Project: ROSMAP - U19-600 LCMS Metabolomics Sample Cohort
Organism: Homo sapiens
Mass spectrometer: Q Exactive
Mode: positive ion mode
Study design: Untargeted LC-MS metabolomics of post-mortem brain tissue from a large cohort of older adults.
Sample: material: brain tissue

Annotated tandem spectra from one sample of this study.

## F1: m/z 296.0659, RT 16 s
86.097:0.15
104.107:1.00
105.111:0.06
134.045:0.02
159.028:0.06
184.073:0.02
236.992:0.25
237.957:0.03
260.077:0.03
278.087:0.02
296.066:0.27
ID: Glycero-3-phosphocholine, C[N+](C)(C)CCOP(=O)([O-])OCC(O)CO; C8H20NO6P, [M+K]+. No standard was run. Class: Glycerophospholipids.
Possible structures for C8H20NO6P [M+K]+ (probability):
Glycero-3-phosphocholine, C[N+](C)(C)CCOP(=O)([O-])OCC(O)CO (0.94)
something else (0.06)

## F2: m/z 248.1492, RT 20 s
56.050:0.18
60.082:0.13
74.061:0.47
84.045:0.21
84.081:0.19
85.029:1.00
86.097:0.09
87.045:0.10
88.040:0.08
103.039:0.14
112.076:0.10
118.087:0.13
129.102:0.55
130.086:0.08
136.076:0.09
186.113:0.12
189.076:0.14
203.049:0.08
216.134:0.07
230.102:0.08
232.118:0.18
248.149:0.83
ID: Level 3: CAR 4:0;O | C11H21NO5 | [M+H]+. The places of the oxygens and of any double bond are not determined.

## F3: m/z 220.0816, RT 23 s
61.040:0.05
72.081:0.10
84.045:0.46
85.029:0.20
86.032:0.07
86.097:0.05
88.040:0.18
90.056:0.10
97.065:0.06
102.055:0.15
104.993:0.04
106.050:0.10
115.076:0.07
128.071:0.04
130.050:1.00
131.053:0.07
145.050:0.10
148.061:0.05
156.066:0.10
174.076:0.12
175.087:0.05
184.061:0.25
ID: Likely formula C8H13NO6 ([M+H]+, ion C8H14NO6+). Class: Carboxylic acids and derivatives.
Possible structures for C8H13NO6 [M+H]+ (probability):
N-lactoylglutamic acid, CC(O)C(=O)NC(CCC(=O)O)C(=O)O (0.41)
something else (0.59)

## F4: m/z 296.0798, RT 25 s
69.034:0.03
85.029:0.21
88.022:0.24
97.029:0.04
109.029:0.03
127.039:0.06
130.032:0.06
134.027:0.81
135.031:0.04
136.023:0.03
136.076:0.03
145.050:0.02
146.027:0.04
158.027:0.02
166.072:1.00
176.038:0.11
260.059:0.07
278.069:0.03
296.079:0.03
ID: Likely formula C10H17NO7S ([M+H]+, ion C10H18NO7S+).
Possible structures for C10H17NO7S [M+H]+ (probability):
O=C(O)C1CSCN1C1OC(CO)C(O)C(O)C1O (in silico) (0.16)
O=C(O)C1CSC(C2OC(CO)C(O)C(O)C2O)N1 (0.05)
something else (0.79)

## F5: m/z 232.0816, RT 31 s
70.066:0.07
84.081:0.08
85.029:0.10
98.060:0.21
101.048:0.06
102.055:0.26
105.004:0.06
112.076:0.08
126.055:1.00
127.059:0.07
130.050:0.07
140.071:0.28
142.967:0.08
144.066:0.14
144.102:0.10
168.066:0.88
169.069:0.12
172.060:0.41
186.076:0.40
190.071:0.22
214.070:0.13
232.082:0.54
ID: Likely formula C9H13NO6 ([M+H]+, ion C9H14NO6+). Class: Carboxylic acids and derivatives.
Possible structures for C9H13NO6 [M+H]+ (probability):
CC(=O)C(=O)CNC(CCC(=O)O)C(=O)O (in silico) (0.06)
2-acetamido-6-oxopimelic acid, CC(=O)NC(CCCC(=O)C(=O)O)C(=O)O (0.06)
2-(4-hydroxy-2-oxopyrrolidin-1-yl)pentanedioic acid, O=C(O)CCC(C(=O)O)N1CC(O)CC1=O (0.04)
something else (0.84)

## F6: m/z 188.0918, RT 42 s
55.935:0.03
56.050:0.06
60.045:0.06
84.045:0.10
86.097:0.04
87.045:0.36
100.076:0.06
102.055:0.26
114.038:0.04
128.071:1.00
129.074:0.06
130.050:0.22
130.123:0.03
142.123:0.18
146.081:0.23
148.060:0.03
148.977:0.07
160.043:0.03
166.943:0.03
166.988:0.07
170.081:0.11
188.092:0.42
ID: The ion is C8H14NO4+.

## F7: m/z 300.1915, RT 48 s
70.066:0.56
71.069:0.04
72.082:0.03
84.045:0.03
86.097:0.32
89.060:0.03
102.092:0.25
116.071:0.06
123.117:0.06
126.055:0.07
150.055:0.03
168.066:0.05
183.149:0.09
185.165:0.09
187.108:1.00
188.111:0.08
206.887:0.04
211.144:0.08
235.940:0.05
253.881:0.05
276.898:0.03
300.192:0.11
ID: Likely formula C14H25N3O4 ([M+H]+, ion C14H26N3O4+).
Possible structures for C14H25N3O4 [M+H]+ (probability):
Ile-Pro-Ala, CCC(C)C(N)C(=O)N1CCCC1C(=O)NC(C)C(=O)O (0.17)
Leu-Pro-Ala, CC(C)CC(N)C(=O)N1CCCC1C(=O)NC(C)C(=O)O (0.03)
something else (0.80)

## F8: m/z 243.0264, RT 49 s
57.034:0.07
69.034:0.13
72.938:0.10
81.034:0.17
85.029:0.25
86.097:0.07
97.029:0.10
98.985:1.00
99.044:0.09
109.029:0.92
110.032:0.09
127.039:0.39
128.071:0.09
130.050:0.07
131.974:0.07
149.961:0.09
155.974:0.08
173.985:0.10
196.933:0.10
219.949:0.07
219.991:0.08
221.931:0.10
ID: The ion is C6H12O8P+. Class: Organooxygen compounds.

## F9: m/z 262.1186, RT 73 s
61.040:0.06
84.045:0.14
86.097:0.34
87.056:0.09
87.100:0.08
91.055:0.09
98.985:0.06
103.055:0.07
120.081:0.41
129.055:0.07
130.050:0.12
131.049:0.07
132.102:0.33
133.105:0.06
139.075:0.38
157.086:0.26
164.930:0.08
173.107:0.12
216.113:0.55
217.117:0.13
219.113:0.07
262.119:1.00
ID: Likely formula C13H15N3O3 ([M+H]+, ion C13H16N3O3+). Class: Carboxylic acids and derivatives.

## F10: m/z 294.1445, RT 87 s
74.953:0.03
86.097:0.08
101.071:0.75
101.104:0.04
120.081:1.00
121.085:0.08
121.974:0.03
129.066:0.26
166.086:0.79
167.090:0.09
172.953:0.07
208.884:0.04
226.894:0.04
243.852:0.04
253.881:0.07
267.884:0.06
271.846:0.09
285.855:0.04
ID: Likely formula C14H19N3O4 ([M+H]+, ion C14H20N3O4+). Class: Carboxylic acids and derivatives.

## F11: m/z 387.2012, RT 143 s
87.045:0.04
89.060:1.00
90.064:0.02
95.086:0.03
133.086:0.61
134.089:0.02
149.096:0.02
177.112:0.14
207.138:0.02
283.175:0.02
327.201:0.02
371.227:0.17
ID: Likely formula C19H30O8 ([M+H]+, ion C19H31O8+).
Possible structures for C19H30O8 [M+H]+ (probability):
CC(=O)CCC1=C(C)C(=O)C(OC2OC(CO)C(O)C(O)C2O)CC1(C)C (0.06)
Citroside A, CC(=O)C=C=C1C(C)(C)CC(O)CC1(C)OC1OC(CO)C(O)C(O)C1O (0.05)
CC(=O)C=C(O)C1=C(C)CC(OC2OC(CO)C(O)C(O)C2O)CC1(C)C (0.04)
something else (0.85)

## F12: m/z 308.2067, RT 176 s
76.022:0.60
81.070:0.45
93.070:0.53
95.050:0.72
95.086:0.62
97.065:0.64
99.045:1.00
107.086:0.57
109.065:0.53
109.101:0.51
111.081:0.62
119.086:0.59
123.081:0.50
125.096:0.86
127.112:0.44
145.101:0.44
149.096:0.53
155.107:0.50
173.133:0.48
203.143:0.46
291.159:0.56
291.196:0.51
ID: The ion is C14H30NO6+.

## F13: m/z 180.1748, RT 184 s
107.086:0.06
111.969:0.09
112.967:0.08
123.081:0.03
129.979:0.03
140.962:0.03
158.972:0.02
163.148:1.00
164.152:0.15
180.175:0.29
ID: The ion is C12H22N+. Class: Organonitrogen compounds.

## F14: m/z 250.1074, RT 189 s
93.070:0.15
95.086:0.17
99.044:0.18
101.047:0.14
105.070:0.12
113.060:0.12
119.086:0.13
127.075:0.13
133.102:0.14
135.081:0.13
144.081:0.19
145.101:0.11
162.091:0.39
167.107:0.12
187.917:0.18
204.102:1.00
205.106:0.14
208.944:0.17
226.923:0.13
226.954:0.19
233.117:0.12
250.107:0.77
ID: Likely formula C13H15NO4 ([M+H]+, ion C13H16NO4+).

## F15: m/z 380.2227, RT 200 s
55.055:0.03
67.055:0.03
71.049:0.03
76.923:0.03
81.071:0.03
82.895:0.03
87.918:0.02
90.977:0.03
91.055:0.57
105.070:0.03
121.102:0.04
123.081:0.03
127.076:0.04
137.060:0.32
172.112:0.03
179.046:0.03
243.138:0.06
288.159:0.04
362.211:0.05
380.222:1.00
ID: The ion is C24H30NO3+. Class: Piperidines.

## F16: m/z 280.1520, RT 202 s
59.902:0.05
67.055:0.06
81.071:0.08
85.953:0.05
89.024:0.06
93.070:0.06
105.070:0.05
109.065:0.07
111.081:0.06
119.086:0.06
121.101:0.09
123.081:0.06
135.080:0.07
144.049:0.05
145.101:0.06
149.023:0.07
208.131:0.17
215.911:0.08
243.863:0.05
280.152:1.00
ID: The ion is C13H23NNaO4+. This ion alone may not settle the call.

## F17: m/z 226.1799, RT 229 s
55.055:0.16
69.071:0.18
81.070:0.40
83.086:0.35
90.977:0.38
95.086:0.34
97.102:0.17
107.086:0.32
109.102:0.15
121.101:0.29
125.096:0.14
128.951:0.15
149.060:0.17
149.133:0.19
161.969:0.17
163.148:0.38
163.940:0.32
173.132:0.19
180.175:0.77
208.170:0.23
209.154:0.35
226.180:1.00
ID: The ion is C13H24NO2+.

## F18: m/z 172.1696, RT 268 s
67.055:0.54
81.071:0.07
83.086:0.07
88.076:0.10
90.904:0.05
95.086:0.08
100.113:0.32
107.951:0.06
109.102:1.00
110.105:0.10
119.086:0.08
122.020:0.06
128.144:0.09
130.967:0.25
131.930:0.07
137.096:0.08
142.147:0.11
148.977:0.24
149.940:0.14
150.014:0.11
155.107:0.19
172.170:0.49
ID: Likely formula C10H21NO ([M+H]+, ion C10H22NO+).

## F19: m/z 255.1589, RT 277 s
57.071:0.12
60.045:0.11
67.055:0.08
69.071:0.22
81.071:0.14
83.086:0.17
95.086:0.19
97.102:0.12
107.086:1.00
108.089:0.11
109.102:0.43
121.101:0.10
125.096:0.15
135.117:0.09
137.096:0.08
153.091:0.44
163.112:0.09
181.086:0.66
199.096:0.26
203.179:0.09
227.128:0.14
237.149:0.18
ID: Likely formula C14H22O4 ([M+H]+, ion C14H23O4+).
Possible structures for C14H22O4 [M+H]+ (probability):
CCCCOC(=O)C1CC(C)=C(C)CC1C(=O)O (0.05)
CC(C)COC(=O)C12CCC(C)(C(=O)O1)C2(C)C (0.05)
CC1=C(C)CC(C(=O)OCC(C)C)C(C(=O)O)C1 (0.03)
CCCCOC(=O)C12CCC(C)(C(=O)O1)C2(C)C (in silico) (0.03)
something else (0.84)

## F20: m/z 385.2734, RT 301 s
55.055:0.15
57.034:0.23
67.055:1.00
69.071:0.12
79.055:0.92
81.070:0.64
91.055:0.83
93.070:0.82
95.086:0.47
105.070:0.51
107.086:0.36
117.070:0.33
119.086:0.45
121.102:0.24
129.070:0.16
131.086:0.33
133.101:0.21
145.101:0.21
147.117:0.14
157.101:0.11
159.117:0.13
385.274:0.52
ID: The ion is C25H37O3+.

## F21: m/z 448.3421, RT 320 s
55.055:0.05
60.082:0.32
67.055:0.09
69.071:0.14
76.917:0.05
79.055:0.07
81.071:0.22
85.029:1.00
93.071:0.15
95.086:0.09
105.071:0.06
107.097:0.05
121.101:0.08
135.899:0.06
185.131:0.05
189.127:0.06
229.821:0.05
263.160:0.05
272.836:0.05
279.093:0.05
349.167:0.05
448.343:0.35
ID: The ion is C27H46NO4+. Class: Fatty Acyls.

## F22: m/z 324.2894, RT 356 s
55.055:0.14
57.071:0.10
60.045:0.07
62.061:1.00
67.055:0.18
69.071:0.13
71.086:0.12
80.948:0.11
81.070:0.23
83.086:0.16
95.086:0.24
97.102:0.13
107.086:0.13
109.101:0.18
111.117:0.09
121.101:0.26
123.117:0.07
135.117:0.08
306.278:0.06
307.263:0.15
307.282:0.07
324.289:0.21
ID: Level 3: NAE 18:2 | C20H37NO2 | [M+H]+.

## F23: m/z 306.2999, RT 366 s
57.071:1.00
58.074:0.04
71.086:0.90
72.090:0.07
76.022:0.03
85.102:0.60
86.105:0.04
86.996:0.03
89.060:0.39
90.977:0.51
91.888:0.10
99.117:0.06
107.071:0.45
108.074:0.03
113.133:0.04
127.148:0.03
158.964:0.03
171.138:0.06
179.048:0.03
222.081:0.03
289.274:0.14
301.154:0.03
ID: Likely formula C17H36O3 ([M+NH4]+, ion C17H40NO3+). Class: Organooxygen compounds.
Possible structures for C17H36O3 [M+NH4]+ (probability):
2-(2-tridecoxyethoxy)ethanol, CCCCCCCCCCCCCOCCOCCO (0.16)
something else (0.84)

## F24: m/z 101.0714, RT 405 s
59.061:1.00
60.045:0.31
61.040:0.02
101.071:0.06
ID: The ion is C4H9N2O+. Class: Carboxylic acids and derivatives.

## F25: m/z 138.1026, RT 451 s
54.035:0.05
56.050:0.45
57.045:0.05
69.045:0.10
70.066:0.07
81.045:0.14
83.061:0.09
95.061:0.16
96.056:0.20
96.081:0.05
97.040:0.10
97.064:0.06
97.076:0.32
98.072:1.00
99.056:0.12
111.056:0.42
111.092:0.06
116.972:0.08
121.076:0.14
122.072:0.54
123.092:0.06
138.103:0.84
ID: The ion is C7H12N3+.

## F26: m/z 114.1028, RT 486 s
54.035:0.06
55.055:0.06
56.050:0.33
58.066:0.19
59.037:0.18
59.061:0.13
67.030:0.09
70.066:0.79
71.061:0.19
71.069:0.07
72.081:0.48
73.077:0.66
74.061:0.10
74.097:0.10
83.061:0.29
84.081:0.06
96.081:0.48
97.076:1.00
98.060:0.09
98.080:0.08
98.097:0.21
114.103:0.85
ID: The ion is C5H12N3+.
